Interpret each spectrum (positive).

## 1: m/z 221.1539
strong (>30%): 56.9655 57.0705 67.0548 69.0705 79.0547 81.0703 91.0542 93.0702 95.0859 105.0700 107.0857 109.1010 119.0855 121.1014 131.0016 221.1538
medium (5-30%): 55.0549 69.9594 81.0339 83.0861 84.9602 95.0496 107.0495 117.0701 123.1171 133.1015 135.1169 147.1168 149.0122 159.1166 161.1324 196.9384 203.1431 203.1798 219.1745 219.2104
The ion is C14H21O2+. tR 55 s.
Assigned peaks: m/z 55.0549 C4H7+ (C10H14O2 lost); m/z 57.0705 C4H9+ (C10H12O2 lost); m/z 67.0548 C5H7+ (C9H14O2 lost); m/z 69.0705 C5H9+ (C9H12O2 lost); m/z 79.0547 C6H7+ (C8H14O2 lost); m/z 81.0339 C5H5O+ (C9H16O lost); m/z 81.0703 C6H9+ (C8H12O2 lost); m/z 83.0861 C6H11+ (C8H10O2 lost); m/z 91.0542 C7H7+ (C7H14O2 lost); m/z 93.0702 C7H9+ (C7H12O2 lost); m/z 95.0496 C6H7O+ (C8H14O lost); m/z 95.0859 C7H11+ (C7H10O2 lost); m/z 105.0700 C8H9+ (C6H12O2 lost); m/z 107.0495 C7H7O+ (C7H14O lost); m/z 107.0857 C8H11+ (C6H10O2 lost); m/z 109.1010 C8H13+ (C6H8O2 lost); m/z 117.0701 C9H9+ (C5H12O2 lost); m/z 119.0855 C9H11+ (C5H10O2 lost); m/z 121.1014 C9H13+ (C5H8O2 lost); m/z 123.1171 C9H15+ (C5H6O2 lost); m/z 133.1015 C10H13+ (C4H8O2 lost); m/z 135.1169 C10H15+ (C4H6O2 lost); m/z 147.1168 C11H15+ (C3H6O2 lost); m/z 159.1166 C12H15+ (C2H6O2 lost); m/z 161.1324 C12H17+ (C2H4O2 lost); m/z 203.1431 C14H19O+ (H2O lost); m/z 221.1538 precursor

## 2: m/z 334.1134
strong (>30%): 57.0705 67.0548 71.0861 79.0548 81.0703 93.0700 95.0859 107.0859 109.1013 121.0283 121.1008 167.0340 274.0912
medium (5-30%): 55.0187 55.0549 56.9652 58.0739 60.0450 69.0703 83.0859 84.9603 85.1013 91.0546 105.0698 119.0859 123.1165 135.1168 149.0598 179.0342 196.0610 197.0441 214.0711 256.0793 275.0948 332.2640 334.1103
The ion is C13H20NO9+. tR 59 s.
Chance of each structure: 5% 5-N-Acetyl-9-O-acetyl-2-deoxy-2,3-didehydro-neuraminic acid, CC(=O)NC1C(O)C=C(C(=O)O)OC1C(O)C(O)COC(C)=O as [M+H]+; 5% N-Acetyl-9-O-acetylneuraminic acid, CC(=O)NC1C(O)CC(O)(C(=O)O)OC1C(O)C(O)COC(C)=O as [M+H-H2O]+; 3% CC(=O)NC1C(O)CC(OC(C)=O)(C(=O)O)OC1C(O)C(O)CO as [M+H-H2O]+; 87% something else
Assigned peaks: m/z 55.0187 C3H3O+; m/z 55.0549 C4H7+; m/z 57.0705 C4H9+; m/z 60.0450 C2H6NO+; m/z 67.0548 C5H7+; m/z 69.0703 C5H9+; m/z 71.0861 C5H11+; m/z 79.0548 C6H7+; m/z 81.0703 C6H9+; m/z 83.0859 C6H11+; m/z 85.1013 C6H13+; m/z 91.0546 C7H7+; m/z 93.0700 C7H9+; m/z 95.0859 C7H11+; m/z 105.0698 C8H9+; m/z 107.0859 C8H11+; m/z 109.1013 C8H13+; m/z 119.0859 C9H11+; m/z 121.0283 C7H5O2+; m/z 121.1008 C9H13+; m/z 123.1165 C9H15+; m/z 135.1168 C10H15+ (C3H5NO9 lost); m/z 149.0598 C9H9O2+ (C4H11NO7 lost); m/z 167.0340 C8H7O4+ (C5H13NO5 lost); m/z 179.0342 C9H7O4+ (C4H13NO5 lost); m/z 196.0610 C9H10NO4+ (C4H10O5 lost); m/z 197.0441 C9H9O5+ (C4H11NO4 lost); m/z 214.0711 C9H12NO5+ (C4H8O4 lost); m/z 334.1103 precursor

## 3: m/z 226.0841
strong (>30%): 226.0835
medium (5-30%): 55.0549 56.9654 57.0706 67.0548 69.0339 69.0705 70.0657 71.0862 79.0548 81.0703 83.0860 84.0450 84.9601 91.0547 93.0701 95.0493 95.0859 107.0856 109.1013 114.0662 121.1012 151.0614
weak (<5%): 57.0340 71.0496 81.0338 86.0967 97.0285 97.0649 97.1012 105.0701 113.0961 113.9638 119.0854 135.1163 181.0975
The ion is C12H13NNaO2+. This ion alone may not settle the call. tR 76 s.
Assigned peaks: m/z 55.0549 C4H7+ (C8H6NNaO2 lost); m/z 57.0340 C3H5O+ (C9H8NNaO lost); m/z 57.0706 C4H9+ (C8H4NNaO2 lost); m/z 67.0548 C5H7+ (C7H6NNaO2 lost); m/z 69.0339 C4H5O+ (C8H8NNaO lost); m/z 69.0705 C5H9+ (C7H4NNaO2 lost); m/z 70.0657 C4H8N+ (C8H5NaO2 lost); m/z 71.0496 C4H7O+ (C8H6NNaO lost); m/z 79.0548 C6H7+ (C6H6NNaO2 lost); m/z 81.0338 C5H5O+ (C7H8NNaO lost); m/z 81.0703 C6H9+ (C6H4NNaO2 lost); m/z 83.0860 C6H11+ (C6H2NNaO2 lost); m/z 84.0450 C4H6NO+ (C8H7NaO lost); m/z 91.0547 C7H7+ (C5H6NNaO2 lost); m/z 93.0701 C7H9+ (C5H4NNaO2 lost); m/z 95.0493 C6H7O+ (C6H6NNaO lost); m/z 95.0859 C7H11+ (C5H2NNaO2 lost); m/z 97.0285 C5H5O2+ (C7H8NNa lost); m/z 97.0649 C6H9O+ (C6H4NNaO lost); m/z 105.0701 C8H9+ (C4H4NNaO2 lost); m/z 107.0856 C8H11+ (C4H2NNaO2 lost); m/z 119.0854 C9H11+ (C3H2NNaO2 lost); m/z 121.1012 C9H13+ (C3NNaO2 lost); m/z 226.0835 precursor

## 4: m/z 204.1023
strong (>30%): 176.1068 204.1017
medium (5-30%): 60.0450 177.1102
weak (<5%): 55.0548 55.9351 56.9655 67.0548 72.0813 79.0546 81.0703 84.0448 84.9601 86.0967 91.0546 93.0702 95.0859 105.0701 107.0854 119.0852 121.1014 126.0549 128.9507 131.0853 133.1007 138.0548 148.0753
The ion is C12H14NO2+. tR 76 s.
Assigned peaks: m/z 60.0450 C2H6NO+ (C10H8O lost); m/z 176.1068 C11H14NO+ (CO lost); m/z 204.1017 precursor

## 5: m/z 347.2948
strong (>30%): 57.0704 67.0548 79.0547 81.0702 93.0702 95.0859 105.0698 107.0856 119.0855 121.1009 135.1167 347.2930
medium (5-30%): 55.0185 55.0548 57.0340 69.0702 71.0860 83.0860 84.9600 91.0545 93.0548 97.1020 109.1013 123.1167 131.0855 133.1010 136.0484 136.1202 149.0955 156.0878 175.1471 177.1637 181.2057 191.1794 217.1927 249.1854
No annotation. tR 31 s.

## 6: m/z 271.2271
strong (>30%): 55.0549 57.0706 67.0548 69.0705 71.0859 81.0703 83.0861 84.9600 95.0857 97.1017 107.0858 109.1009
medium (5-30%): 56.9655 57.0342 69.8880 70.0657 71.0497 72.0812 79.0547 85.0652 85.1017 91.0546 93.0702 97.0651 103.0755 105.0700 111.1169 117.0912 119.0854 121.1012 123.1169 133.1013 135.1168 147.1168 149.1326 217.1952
The ion is C16H31O3+. tR 20 s.
Assigned peaks: m/z 55.0549 C4H7+; m/z 57.0342 C3H5O+; m/z 57.0706 C4H9+; m/z 67.0548 C5H7+; m/z 69.0705 C5H9+; m/z 71.0497 C4H7O+; m/z 71.0859 C5H11+; m/z 79.0547 C6H7+ (C10H24O3 lost); m/z 81.0703 C6H9+ (C10H22O3 lost); m/z 83.0861 C6H11+ (C10H20O3 lost); m/z 85.0652 C5H9O+ (C11H22O2 lost); m/z 85.1017 C6H13+ (C10H18O3 lost); m/z 91.0546 C7H7+ (C9H24O3 lost); m/z 93.0702 C7H9+ (C9H22O3 lost); m/z 95.0857 C7H11+ (C9H20O3 lost); m/z 97.0651 C6H9O+ (C10H22O2 lost); m/z 97.1017 C7H13+ (C9H18O3 lost); m/z 103.0755 C5H11O2+ (C11H20O lost); m/z 105.0700 C8H9+ (C8H22O3 lost); m/z 107.0858 C8H11+ (C8H20O3 lost); m/z 109.1009 C8H13+ (C8H18O3 lost); m/z 111.1169 C8H15+ (C8H16O3 lost); m/z 117.0912 C6H13O2+ (C10H18O lost); m/z 119.0854 C9H11+ (C7H20O3 lost); m/z 121.1012 C9H13+ (C7H18O3 lost); m/z 123.1169 C9H15+ (C7H16O3 lost); m/z 133.1013 C10H13+ (C6H18O3 lost); m/z 135.1168 C10H15+ (C6H16O3 lost); m/z 147.1168 C11H15+ (C5H16O3 lost); m/z 149.1326 C11H17+ (C5H14O3 lost); m/z 217.1952 C16H25+ (3 H2O lost)

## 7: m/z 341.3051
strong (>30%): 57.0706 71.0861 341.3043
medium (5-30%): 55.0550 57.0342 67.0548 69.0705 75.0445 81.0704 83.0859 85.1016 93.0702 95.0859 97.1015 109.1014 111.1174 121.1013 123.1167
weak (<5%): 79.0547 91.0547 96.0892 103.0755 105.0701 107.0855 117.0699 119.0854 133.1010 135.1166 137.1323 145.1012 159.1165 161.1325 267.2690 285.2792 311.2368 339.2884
Lipid MG 18:0 (C21H42O4, [M+H-H2O]+); chains and positions are not fixed. tR 2 s.
Assigned peaks: m/z 55.0550 C4H7+; m/z 57.0342 C3H5O+; m/z 57.0706 C4H9+; m/z 67.0548 C5H7+; m/z 69.0705 C5H9+; m/z 71.0861 C5H11+; m/z 75.0445 C3H7O2+; m/z 79.0547 C6H7+; m/z 81.0704 C6H9+; m/z 83.0859 C6H11+; m/z 85.1016 C6H13+; m/z 91.0547 C7H7+; m/z 93.0702 C7H9+; m/z 95.0859 C7H11+; m/z 97.1015 C7H13+; m/z 105.0701 C8H9+; m/z 107.0855 C8H11+; m/z 109.1014 C8H13+; m/z 111.1174 C8H15+; m/z 117.0699 C9H9+; m/z 119.0854 C9H11+; m/z 121.1013 C9H13+; m/z 123.1167 C9H15+; m/z 135.1166 C10H15+; m/z 267.2690 C18H35O+ (C3H6O2 lost); m/z 285.2792 C18H37O2+ (C3H4O lost); m/z 341.3043 precursor

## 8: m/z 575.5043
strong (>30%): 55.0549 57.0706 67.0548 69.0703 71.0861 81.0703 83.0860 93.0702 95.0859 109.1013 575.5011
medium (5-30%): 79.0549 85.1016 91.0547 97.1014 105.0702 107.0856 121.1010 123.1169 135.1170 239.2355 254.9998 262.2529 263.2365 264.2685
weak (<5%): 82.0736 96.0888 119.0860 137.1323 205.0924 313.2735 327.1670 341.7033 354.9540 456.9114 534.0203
Level 4: C37H67O4+. tR 10 s.
Assigned peaks: m/z 55.0549 C4H7+; m/z 57.0706 C4H9+; m/z 67.0548 C5H7+; m/z 69.0703 C5H9+; m/z 71.0861 C5H11+; m/z 79.0549 C6H7+; m/z 81.0703 C6H9+; m/z 83.0860 C6H11+; m/z 85.1016 C6H13+; m/z 91.0547 C7H7+; m/z 93.0702 C7H9+; m/z 95.0859 C7H11+; m/z 97.1014 C7H13+; m/z 105.0702 C8H9+; m/z 107.0856 C8H11+; m/z 109.1013 C8H13+; m/z 119.0860 C9H11+; m/z 121.1010 C9H13+; m/z 123.1169 C9H15+; m/z 135.1170 C10H15+; m/z 137.1323 C10H17+; m/z 263.2365 C18H31O+; m/z 313.2735 C19H37O3+; m/z 575.5011 precursor

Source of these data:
Instrument: Q Exactive Plus
Method: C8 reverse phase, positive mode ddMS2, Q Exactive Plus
Run type: standard
Title: acute stage Chagas disease carnitine treatment, large intestine (positive mode)
Tags: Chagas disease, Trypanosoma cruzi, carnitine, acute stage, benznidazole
